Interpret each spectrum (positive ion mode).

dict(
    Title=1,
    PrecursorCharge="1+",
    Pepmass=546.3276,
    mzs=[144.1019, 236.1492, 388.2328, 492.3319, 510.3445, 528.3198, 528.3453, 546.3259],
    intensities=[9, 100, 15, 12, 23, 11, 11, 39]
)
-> Ion formula probably C27H48NO10+. Confidence 0.60. Retention time: 371 s.
Assigned peaks: m/z 546.3259 C27H48NO10+ precursor; m/z 388.2328 C19H34NO7+; m/z 236.1492 C10H22NO5+; m/z 144.1019 C7H14NO2+

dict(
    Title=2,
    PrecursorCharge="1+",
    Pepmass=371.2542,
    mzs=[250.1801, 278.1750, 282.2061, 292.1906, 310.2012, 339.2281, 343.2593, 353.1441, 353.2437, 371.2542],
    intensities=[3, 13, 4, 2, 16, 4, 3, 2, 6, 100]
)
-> The ion is C19H35N2O5+. Confidence 0.94. Retention time: 370 s.
Assigned peaks: m/z 371.2542 C19H35N2O5+ precursor; m/z 353.2437 C19H33N2O4+ loss of H2O; m/z 343.2593 C18H35N2O4+ loss of CO; m/z 339.2281 C18H31N2O4+ loss of CH4O; m/z 310.2012 C17H28NO4+ loss of C2H7NO; m/z 292.1906 C17H26NO3+ loss of C2H9NO2; m/z 282.2061 C16H28NO3+ loss of C3H7NO2; m/z 278.1750 C16H24NO3+ loss of C3H11NO2; m/z 250.1801 C15H24NO2+

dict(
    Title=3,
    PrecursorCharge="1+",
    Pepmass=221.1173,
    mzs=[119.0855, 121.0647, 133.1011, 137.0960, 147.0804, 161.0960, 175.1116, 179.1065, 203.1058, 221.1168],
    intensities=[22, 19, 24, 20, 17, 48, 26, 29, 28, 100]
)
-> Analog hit: Eremofortin B | CC(C)=C1CC2(C)C(=CC1=O)C1OC1C(O)C2C | [M+H]+ | delta -28.0313 | -C2H4. Likely C13H16O3, observed as [M+H]+. Treat the relationship as a lead only. Retention time: 371 s.
Assigned peaks: m/z 221.1168 C13H17O3+ precursor; m/z 203.1058 C13H15O2+ loss of H2O; m/z 179.1065 C11H15O2+ loss of C2H2O; m/z 175.1116 C12H15O+ loss of CH2O2; m/z 161.0960 C11H13O+ loss of C2H4O2; m/z 147.0804 C10H11O+ loss of C3H6O2; m/z 137.0960 C9H13O+ loss of C4H4O2; m/z 133.1011 C10H13+ loss of C3H4O3; m/z 121.0647 C8H9O+; m/z 119.0855 C9H11+

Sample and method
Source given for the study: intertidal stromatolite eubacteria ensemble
Mass spectrometer: Q Exactive
Material: pool water (dissolved organic matter)
Method: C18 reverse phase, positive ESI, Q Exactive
Setting: stromatolite barrage pool
Site: S2
Study: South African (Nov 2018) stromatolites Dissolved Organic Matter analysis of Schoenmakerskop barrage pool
